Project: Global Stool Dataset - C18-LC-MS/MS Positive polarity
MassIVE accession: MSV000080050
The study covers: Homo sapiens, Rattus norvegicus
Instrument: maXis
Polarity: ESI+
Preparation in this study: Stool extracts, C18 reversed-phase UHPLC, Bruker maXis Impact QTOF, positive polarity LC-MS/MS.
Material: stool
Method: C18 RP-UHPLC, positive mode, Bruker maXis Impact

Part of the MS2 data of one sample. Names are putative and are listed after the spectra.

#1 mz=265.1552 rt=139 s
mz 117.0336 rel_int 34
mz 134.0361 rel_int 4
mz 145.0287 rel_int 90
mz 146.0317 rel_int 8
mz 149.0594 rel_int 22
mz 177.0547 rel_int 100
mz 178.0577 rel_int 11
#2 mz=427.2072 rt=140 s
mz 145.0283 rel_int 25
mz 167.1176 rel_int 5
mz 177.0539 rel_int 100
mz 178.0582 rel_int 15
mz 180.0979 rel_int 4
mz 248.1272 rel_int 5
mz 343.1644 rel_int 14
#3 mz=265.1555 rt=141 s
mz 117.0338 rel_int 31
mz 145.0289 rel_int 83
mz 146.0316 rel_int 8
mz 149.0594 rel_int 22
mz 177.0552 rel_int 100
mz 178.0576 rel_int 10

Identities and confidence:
1 (265.1552): [M+H]+, C14H20N2O3, COc1cc(C=CC(=O)NCCCCN)ccc1O, Feruloylputrescine [level 2]. Class: Phenylpropanoids and polyketides > Cinnamic acids and derivatives.
Assigned peaks: 177.0547 = C10H9O3+ feruloyl acylium | 149.0594 = C9H9O2+ | 145.0287 = C9H5O2+ | 117.0336 = C8H5O+
2 (427.2072): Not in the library, but it fragments like Feruloylputrescine (COc1cc(C=CC(=O)NCCCCN)ccc1O) offset by +162.0528 = +C6H10O5. So [M+H]+ of C20H30N2O8. The formula is firmer than the structure.
Assigned peaks: 248.1272 = C14H18NO3+ | 177.0539 = C10H9O3+ | 145.0283 = C9H5O2+
3 (265.1555): Neutral formula C14H20N2O3 ([M+H]+); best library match Feruloylputrescine, SMILES COc1cc(C=CC(=O)NCCCCN)ccc1O. Belongs to Phenylpropanoids and polyketides > Cinnamic acids and derivatives.
Assigned peaks: 177.0552 = C10H9O3+ feruloyl acylium | 149.0594 = C9H9O2+ | 145.0289 = C9H5O2+ | 117.0338 = C8H5O+
